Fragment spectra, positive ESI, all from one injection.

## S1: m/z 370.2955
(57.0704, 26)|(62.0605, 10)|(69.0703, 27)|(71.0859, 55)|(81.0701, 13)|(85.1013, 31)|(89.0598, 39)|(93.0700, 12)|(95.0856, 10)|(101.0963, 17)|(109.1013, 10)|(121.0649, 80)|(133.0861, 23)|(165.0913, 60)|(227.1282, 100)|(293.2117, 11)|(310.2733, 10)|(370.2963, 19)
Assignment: Ion formula C21H40NO4+; adduct and structure open. Elutes at 4.8 min.
Peak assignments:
- 57.0704: C4H9+
- 69.0703: C5H9+
- 71.0859: C5H11+
- 81.0701: C6H9+
- 85.1013: C6H13+
- 93.0700: C7H9+
- 95.0856: C7H11+
- 101.0963: C6H13O+
- 109.1013: C8H13+
- 121.0649: C8H9O+
- 165.0913: C10H13O2+
- 227.1282: C12H19O4+ (C9H21N lost)
- 293.2117: C18H29O3+ (C3H11NO lost)
- 310.2733: C19H36NO2+ (C2H4O2 lost)
- 370.2963: C21H40NO4+ (precursor)

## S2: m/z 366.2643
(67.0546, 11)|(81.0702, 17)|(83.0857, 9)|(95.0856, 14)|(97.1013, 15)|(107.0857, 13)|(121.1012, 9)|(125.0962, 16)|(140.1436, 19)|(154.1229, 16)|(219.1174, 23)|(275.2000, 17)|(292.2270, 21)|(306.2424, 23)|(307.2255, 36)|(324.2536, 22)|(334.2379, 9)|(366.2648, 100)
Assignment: Ion formula C21H36NO4+; adduct and structure open. Elutes at 4.8 min.
Peak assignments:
- 67.0546: C5H7+
- 81.0702: C6H9+
- 83.0857: C6H11+
- 95.0856: C7H11+
- 97.1013: C7H13+
- 107.0857: C8H11+
- 121.1012: C9H13+
- 125.0962: C8H13O+
- 140.1436: C9H18N+
- 154.1229: C9H16NO+
- 275.2000: C18H27O2+ (C3H9NO2 lost)
- 292.2270: C18H30NO2+ (C3H6O2 lost)
- 306.2424: C19H32NO2+ (C2H4O2 lost)
- 307.2255: C19H31O3+ (C2H5NO lost)
- 324.2536: C19H34NO3+ (C2H2O lost)
- 334.2379: C20H32NO3+ (CH4O lost)
- 366.2648: C21H36NO4+ (precursor)

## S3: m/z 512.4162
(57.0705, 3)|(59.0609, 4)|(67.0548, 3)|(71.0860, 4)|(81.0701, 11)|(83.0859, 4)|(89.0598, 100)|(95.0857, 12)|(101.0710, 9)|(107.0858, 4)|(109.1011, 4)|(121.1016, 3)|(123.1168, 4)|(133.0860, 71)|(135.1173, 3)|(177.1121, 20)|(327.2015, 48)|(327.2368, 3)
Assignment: C26H58NO8+; most likely C26H54O8 as [M+NH4]+. No structure assigned. Class: Organooxygen compounds. Elutes at 4.9 min.
Possible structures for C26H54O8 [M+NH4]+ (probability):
- Dodecylheptaglycol, CCCCCCCCCCCCOCCOCCOCCOCCOCCOCCOCCO 30%
- CCCCCCCCCCC(C)OCCOCCOCCOCCOCCOCCOCCO (in silico) 5%
- not listed 65%
Peak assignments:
- 81.0701: C6H9+
- 83.0859: C6H11+
- 89.0598: C4H9O2+
- 95.0857: C7H11+
- 109.1011: C8H13+
- 123.1168: C9H15+
- 133.0860: C6H13O3+
- 177.1121: C8H17O4+
- 327.2015: C14H31O8+ (C12H27N lost)

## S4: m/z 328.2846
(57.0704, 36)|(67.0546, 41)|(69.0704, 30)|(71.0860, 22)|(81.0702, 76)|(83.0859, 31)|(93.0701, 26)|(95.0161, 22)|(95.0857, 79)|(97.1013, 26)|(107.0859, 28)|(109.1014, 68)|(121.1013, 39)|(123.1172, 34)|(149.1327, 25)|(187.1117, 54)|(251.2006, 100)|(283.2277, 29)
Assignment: Ion formula C19H38NO3+; adduct and structure open. Elutes at 4.9 min.
Peak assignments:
- 57.0704: C4H9+
- 67.0546: C5H7+
- 69.0704: C5H9+
- 71.0860: C5H11+
- 81.0702: C6H9+
- 83.0859: C6H11+
- 93.0701: C7H9+
- 95.0857: C7H11+
- 97.1013: C7H13+
- 107.0859: C8H11+
- 109.1014: C8H13+
- 121.1013: C9H13+
- 123.1172: C9H15+
- 149.1327: C11H17+ (C8H21NO3 lost)
- 251.2006: C16H27O2+ (C3H11NO lost)
- 283.2277: C17H31O3+ (C2H7N lost)

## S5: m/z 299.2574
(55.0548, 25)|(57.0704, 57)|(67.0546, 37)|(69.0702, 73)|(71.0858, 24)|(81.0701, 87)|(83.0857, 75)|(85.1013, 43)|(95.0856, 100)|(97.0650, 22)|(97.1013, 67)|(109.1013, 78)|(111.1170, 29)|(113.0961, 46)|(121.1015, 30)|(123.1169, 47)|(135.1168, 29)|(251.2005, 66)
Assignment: Ion formula C18H35O3+; adduct and structure open. Class: Fatty Acyls. Elutes at 4.9 min.
Peak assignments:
- 55.0548: C4H7+
- 57.0704: C4H9+
- 67.0546: C5H7+
- 69.0702: C5H9+
- 71.0858: C5H11+
- 81.0701: C6H9+
- 83.0857: C6H11+
- 85.1013: C6H13+
- 95.0856: C7H11+
- 97.0650: C6H9O+
- 97.1013: C7H13+
- 109.1013: C8H13+ (C10H22O3 lost)
- 111.1170: C8H15+ (C10H20O3 lost)
- 113.0961: C7H13O+ (C11H22O2 lost)
- 121.1015: C9H13+ (C9H22O3 lost)
- 123.1169: C9H15+ (C9H20O3 lost)
- 135.1168: C10H15+ (C8H20O3 lost)
- 251.2005: C16H27O2+ (C2H8O lost)

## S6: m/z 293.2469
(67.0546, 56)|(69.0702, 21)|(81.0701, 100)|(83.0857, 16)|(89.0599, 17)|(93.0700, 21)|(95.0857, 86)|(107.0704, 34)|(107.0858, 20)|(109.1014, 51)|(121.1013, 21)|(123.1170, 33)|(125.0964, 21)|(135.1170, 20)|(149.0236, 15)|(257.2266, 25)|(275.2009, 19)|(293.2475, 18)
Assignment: Ion formula C19H33O2+; adduct and structure open. Class: Fatty Acyls. Elutes at 4.9 min.
Peak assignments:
- 67.0546: C5H7+
- 69.0702: C5H9+
- 81.0701: C6H9+
- 83.0857: C6H11+
- 93.0700: C7H9+
- 95.0857: C7H11+ (C12H22O2 lost)
- 107.0858: C8H11+ (C11H22O2 lost)
- 109.1014: C8H13+ (C11H20O2 lost)
- 121.1013: C9H13+ (C10H20O2 lost)
- 123.1170: C9H15+ (C10H18O2 lost)
- 125.0964: C8H13O+ (C11H20O lost)
- 135.1170: C10H15+ (C9H18O2 lost)
- 257.2266: C19H29+ (2 H2O lost)
- 293.2475: C19H33O2+ (precursor)

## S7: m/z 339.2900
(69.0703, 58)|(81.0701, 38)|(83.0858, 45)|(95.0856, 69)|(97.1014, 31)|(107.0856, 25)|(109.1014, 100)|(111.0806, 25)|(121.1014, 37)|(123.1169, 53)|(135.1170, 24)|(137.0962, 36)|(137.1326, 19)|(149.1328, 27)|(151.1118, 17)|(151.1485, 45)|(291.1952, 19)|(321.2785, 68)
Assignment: Ion formula C21H39O3+; adduct and structure open. Elutes at 4.9 min.
Peak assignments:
- 69.0703: C5H9+
- 81.0701: C6H9+
- 83.0858: C6H11+
- 95.0856: C7H11+
- 97.1014: C7H13+
- 107.0856: C8H11+
- 109.1014: C8H13+
- 111.0806: C7H11O+
- 121.1014: C9H13+
- 123.1169: C9H15+
- 135.1170: C10H15+
- 137.0962: C9H13O+
- 137.1326: C10H17+
- 149.1328: C11H17+ (C10H22O3 lost)
- 151.1118: C10H15O+ (C11H24O2 lost)
- 151.1485: C11H19+ (C10H20O3 lost)
- 321.2785: C21H37O2+ (H2O lost)

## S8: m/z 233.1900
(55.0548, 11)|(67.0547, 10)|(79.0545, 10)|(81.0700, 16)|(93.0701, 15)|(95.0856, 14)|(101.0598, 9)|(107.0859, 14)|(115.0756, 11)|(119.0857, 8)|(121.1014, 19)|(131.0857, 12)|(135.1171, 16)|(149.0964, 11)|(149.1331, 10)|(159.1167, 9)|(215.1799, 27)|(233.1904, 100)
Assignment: Ion formula C16H25O+; adduct and structure open. Elutes at 4.9 min.
Peak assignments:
- 55.0548: C4H7+ (C12H18O lost)
- 67.0547: C5H7+ (C11H18O lost)
- 79.0545: C6H7+ (C10H18O lost)
- 81.0700: C6H9+ (C10H16O lost)
- 93.0701: C7H9+ (C9H16O lost)
- 95.0856: C7H11+ (C9H14O lost)
- 107.0859: C8H11+ (C8H14O lost)
- 119.0857: C9H11+ (C7H14O lost)
- 121.1014: C9H13+ (C7H12O lost)
- 131.0857: C10H11+ (C6H14O lost)
- 135.1171: C10H15+ (C6H10O lost)
- 149.0964: C10H13O+ (C6H12 lost)
- 149.1331: C11H17+ (C5H8O lost)
- 159.1167: C12H15+ (C4H10O lost)
- 215.1799: C16H23+ (H2O lost)
- 233.1904: C16H25O+ (precursor)

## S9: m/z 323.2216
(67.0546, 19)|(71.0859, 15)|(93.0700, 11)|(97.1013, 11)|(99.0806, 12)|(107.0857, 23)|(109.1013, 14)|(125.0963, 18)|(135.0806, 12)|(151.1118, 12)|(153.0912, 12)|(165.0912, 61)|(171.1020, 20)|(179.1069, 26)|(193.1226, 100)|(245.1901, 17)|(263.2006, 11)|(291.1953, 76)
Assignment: C19H31O4+; most likely C19H30O4 as [M+H]+. No structure assigned. Elutes at 4.9 min.
Peak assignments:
- 67.0546: C5H7+
- 71.0859: C5H11+
- 93.0700: C7H9+
- 97.1013: C7H13+
- 99.0806: C6H11O+
- 107.0857: C8H11+
- 109.1013: C8H13+
- 125.0963: C8H13O+ (C11H18O3 lost)
- 135.0806: C9H11O+ (C10H20O3 lost)
- 151.1118: C10H15O+ (C9H16O3 lost)
- 153.0912: C9H13O2+ (C10H18O2 lost)
- 165.0912: C10H13O2+ (C9H18O2 lost)
- 171.1020: C9H15O3+ (C10H16O lost)
- 179.1069: C11H15O2+ (C8H16O2 lost)
- 193.1226: C12H17O2+ (C7H14O2 lost)
- 245.1901: C17H25O+ (C2H6O3 lost)
- 263.2006: C17H27O2+ (C2H4O2 lost)
- 291.1953: C18H27O3+ (CH4O lost)

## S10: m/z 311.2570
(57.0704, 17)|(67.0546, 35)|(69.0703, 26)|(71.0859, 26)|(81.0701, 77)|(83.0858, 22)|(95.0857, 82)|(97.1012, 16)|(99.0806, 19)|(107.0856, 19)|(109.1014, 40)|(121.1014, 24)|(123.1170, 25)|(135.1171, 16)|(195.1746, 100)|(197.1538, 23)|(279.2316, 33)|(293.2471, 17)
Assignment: Ion formula C19H35O3+; adduct and structure open. Elutes at 5.0 min.
Peak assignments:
- 57.0704: C4H9+
- 67.0546: C5H7+
- 69.0703: C5H9+
- 71.0859: C5H11+
- 81.0701: C6H9+
- 83.0858: C6H11+
- 95.0857: C7H11+
- 97.1012: C7H13+
- 99.0806: C6H11O+
- 107.0856: C8H11+
- 109.1014: C8H13+
- 121.1014: C9H13+ (C10H22O3 lost)
- 123.1170: C9H15+ (C10H20O3 lost)
- 135.1171: C10H15+ (C9H20O3 lost)
- 195.1746: C13H23O+ (C6H12O2 lost)
- 197.1538: C12H21O2+ (C7H14O lost)
- 279.2316: C18H31O2+ (CH4O lost)
- 293.2471: C19H33O2+ (H2O lost)

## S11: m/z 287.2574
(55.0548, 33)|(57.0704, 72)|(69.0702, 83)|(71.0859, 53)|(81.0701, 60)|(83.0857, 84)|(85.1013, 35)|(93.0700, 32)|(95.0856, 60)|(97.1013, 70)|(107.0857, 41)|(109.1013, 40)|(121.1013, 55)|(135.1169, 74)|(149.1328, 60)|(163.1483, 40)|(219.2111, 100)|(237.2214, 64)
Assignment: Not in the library, but it fragments like 16-hydroxypalmitic acid (O=C(O)CCCCCCCCCCCCCCCO) offset by +14.0157 = +CH2. (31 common, 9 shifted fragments) Likely C17H34O3, observed as [M+H]+. Most simply one more CH2 (methylated form or homolog), position undetermined. Elutes at 5.0 min.
Peak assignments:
- 55.0548: C4H7+
- 57.0704: C4H9+
- 69.0702: C5H9+
- 71.0859: C5H11+
- 81.0701: C6H9+
- 83.0857: C6H11+
- 85.1013: C6H13+
- 93.0700: C7H9+ (C10H26O3 lost)
- 95.0856: C7H11+ (C10H24O3 lost)
- 97.1013: C7H13+ (C10H22O3 lost)
- 107.0857: C8H11+ (C9H24O3 lost)
- 109.1013: C8H13+ (C9H22O3 lost)
- 121.1013: C9H13+ (C8H22O3 lost)
- 135.1169: C10H15+ (C7H20O3 lost)
- 149.1328: C11H17+ (C6H18O3 lost)
- 219.2111: C16H27+ (CH8O3 lost)
- 237.2214: C16H29O+ (CH6O2 lost)

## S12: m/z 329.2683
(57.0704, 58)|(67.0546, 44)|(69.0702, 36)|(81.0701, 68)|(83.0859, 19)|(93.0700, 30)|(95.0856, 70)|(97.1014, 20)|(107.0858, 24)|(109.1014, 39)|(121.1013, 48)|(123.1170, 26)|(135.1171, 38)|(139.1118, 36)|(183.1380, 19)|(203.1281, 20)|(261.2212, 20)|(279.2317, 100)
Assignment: C19H37O4+; most likely C19H36O4 as [M+H]+. No structure assigned. Elutes at 5.0 min.
Peak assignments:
- 57.0704: C4H9+
- 67.0546: C5H7+
- 69.0702: C5H9+
- 81.0701: C6H9+
- 83.0859: C6H11+
- 93.0700: C7H9+
- 95.0856: C7H11+
- 97.1014: C7H13+
- 107.0858: C8H11+
- 109.1014: C8H13+
- 121.1013: C9H13+
- 123.1170: C9H15+
- 135.1171: C10H15+ (C9H22O4 lost)
- 139.1118: C9H15O+ (C10H22O3 lost)
- 183.1380: C11H19O2+ (C8H18O2 lost)
- 203.1281: C10H19O4+ (C9H18 lost)
- 261.2212: C18H29O+ (CH8O3 lost)
- 279.2317: C18H31O2+ (CH6O2 lost)

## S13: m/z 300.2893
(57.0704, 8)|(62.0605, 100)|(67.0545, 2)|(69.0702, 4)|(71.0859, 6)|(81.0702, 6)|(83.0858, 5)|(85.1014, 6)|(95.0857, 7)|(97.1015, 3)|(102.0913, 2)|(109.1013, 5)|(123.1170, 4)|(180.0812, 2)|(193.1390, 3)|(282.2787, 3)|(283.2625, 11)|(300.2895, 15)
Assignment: Level 2: Palmitoylethanolamide | C18H37NO2 | [M+H]+ | CCCCCCCCCCCCCCCC(=O)NCCO The spectrum does not place double bonds or branches. Elutes at 5.0 min.
Peak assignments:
- 57.0704: C4H9+
- 62.0605: C2H8NO+
- 67.0545: C5H7+
- 69.0702: C5H9+
- 71.0859: C5H11+
- 81.0702: C6H9+
- 83.0858: C6H11+
- 85.1014: C6H13+
- 95.0857: C7H11+
- 97.1015: C7H13+
- 109.1013: C8H13+ (C10H25NO2 lost)
- 123.1170: C9H15+ (C9H23NO2 lost)
- 282.2787: C18H36NO+ (H2O lost)
- 283.2625: C18H35O2+ (NH3 lost)
- 300.2895: C18H38NO2+ (precursor)

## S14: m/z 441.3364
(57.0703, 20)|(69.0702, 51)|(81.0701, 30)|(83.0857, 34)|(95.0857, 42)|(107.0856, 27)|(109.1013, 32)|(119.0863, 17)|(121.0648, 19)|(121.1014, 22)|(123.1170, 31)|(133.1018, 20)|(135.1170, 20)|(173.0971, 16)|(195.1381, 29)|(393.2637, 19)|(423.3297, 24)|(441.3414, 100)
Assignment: Unknown. Elutes at 5.0 min.

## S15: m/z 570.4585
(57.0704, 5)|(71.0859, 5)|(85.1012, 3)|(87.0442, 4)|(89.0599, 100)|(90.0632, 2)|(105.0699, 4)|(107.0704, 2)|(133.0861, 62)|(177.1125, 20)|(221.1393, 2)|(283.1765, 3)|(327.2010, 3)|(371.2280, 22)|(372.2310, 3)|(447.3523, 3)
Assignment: C29H64NO9+; most likely C29H60O9 as [M+NH4]+. No structure assigned. Elutes at 5.1 min.
Possible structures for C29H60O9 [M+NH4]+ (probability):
- CCCCCCCCCCCC(C)OCCOCCOCCOCCOCCOCCOCCOCCO 26%
- CCCCCCCCCCCCCOCCOCCOCCOCCOCCOCCOCCOCCO 14%
- CCCCCCCCCCC(CC)OCCOCCOCCOCCOCCOCCOCCOCCO (in silico) 4%
- CCCCCCC(CCCCCC)OCCOCCOCCOCCOCCOCCOCCOCCO (in silico) 3%
- not listed 53%
Peak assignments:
- 57.0704: C4H9+
- 71.0859: C5H11+
- 87.0442: C4H7O2+
- 89.0599: C4H9O2+
- 105.0699: C8H9+
- 133.0861: C6H13O3+
- 177.1125: C8H17O4+
- 371.2280: C16H35O9+ (C13H29N lost)

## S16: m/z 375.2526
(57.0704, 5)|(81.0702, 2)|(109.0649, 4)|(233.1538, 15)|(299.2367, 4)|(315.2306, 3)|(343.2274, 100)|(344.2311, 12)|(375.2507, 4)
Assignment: C23H35O4+; most likely C23H34O4 as [M+H]+. No structure assigned. Elutes at 5.1 min.
Possible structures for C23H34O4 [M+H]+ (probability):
- COC(=O)C1CCCCC1C(=O)c1cc(C(C)(C)C)c(O)c(C(C)(C)C)c1 (in silico) 10%
- not listed 90%
Peak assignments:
- 57.0704: C4H9+
- 233.1538: C15H21O2+ (C8H14O2 lost)
- 343.2274: C22H31O3+ (CH4O lost)
- 375.2507: C23H35O4+ (precursor)

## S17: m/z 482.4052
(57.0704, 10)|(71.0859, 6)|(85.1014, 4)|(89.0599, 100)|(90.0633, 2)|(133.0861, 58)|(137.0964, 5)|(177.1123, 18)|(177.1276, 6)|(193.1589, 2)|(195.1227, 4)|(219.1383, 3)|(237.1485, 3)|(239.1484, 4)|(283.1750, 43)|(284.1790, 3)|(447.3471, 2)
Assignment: C25H56NO7+; most likely C25H52O7 as [M+NH4]+. No structure assigned. Elutes at 5.1 min.
Possible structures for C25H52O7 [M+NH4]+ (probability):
- CCCCCCCCCCCCCOCCOCCOCCOCCOCCOCCO 28%
- CCCCCCCCCCCC(C)OCCOCCOCCOCCOCCOCCO (in silico) 6%
- not listed 66%
Peak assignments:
- 57.0704: C4H9+
- 71.0859: C5H11+
- 137.0964: C9H13O+
- 177.1276: C12H17O+
- 283.1750: C12H27O7+ (C13H29N lost)

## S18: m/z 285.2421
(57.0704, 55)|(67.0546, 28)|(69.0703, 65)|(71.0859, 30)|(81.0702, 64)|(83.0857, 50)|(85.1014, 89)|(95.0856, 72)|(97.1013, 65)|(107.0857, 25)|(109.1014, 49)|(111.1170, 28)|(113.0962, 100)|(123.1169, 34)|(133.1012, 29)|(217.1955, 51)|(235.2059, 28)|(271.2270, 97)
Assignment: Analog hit: Methyl 12-hydroxyoctadecanoate | CCCCCCC(O)CCCCCCCCCCC(=O)OC | [M+H]+ | delta -30.0470 | -C2H6. (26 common, 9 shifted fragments) That gives C17H32O3 ([M+H]+). The formula is firmer than the structure. Elutes at 5.1 min.
Peak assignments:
- 57.0704: C4H9+
- 67.0546: C5H7+
- 69.0703: C5H9+
- 71.0859: C5H11+
- 81.0702: C6H9+
- 83.0857: C6H11+
- 85.1014: C6H13+
- 95.0856: C7H11+ (C10H22O3 lost)
- 97.1013: C7H13+ (C10H20O3 lost)
- 107.0857: C8H11+ (C9H22O3 lost)
- 109.1014: C8H13+ (C9H20O3 lost)
- 111.1170: C8H15+ (C9H18O3 lost)
- 123.1169: C9H15+ (C8H18O3 lost)
- 133.1012: C10H13+ (C7H20O3 lost)
- 217.1955: C16H25+ (CH8O3 lost)
- 235.2059: C16H27O+ (CH6O2 lost)

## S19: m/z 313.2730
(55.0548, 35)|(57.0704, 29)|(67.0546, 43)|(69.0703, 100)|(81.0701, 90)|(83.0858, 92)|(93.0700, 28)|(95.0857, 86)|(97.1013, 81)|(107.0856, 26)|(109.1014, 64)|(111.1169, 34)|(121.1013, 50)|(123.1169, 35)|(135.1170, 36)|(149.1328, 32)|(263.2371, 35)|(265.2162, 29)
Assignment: Ion formula C19H37O3+; adduct and structure open. Class: Fatty Acyls. Elutes at 5.1 min.
Peak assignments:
- 55.0548: C4H7+
- 57.0704: C4H9+
- 67.0546: C5H7+
- 69.0703: C5H9+
- 81.0701: C6H9+
- 83.0858: C6H11+
- 93.0700: C7H9+
- 95.0857: C7H11+
- 97.1013: C7H13+
- 107.0856: C8H11+
- 109.1014: C8H13+
- 111.1169: C8H15+
- 121.1013: C9H13+ (C10H24O3 lost)
- 123.1169: C9H15+ (C10H22O3 lost)
- 135.1170: C10H15+ (C9H22O3 lost)
- 149.1328: C11H17+ (C8H20O3 lost)
- 263.2371: C18H31O+ (CH6O2 lost)
- 265.2162: C17H29O2+ (C2H8O lost)

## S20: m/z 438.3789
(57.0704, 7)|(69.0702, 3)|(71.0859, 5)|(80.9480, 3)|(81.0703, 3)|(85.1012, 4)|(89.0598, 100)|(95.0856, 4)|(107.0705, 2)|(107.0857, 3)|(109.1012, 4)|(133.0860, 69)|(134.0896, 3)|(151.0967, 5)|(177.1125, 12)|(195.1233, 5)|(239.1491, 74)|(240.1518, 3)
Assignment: C23H52NO6+; most likely C23H48O6 as [M+NH4]+. No structure assigned. Elutes at 5.1 min.
Possible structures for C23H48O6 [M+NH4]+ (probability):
- 2-[2-[2-[2-(2-tridecoxyethoxy)ethoxy]ethoxy]ethoxy]ethanol, CCCCCCCCCCCCCOCCOCCOCCOCCOCCO 22%
- CCCCCCCCCCCC(C)OCCOCCOCCOCCOCCO (in silico) 5%
- not listed 73%
Peak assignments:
- 57.0704: C4H9+
- 71.0859: C5H11+
- 85.1012: C6H13+
- 109.1012: C8H13+
- 151.0967: C6H15O4+
- 195.1233: C8H19O5+
- 239.1491: C10H23O6+ (C13H29N lost)

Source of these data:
Source given for the study: environmental samples
Acquired on: Q Exactive
Study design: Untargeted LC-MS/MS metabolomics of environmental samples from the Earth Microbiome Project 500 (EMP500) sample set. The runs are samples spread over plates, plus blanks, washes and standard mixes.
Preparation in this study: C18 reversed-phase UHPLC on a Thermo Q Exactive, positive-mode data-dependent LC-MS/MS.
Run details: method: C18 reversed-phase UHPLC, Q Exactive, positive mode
Data set: EMP 500 Metabolomics
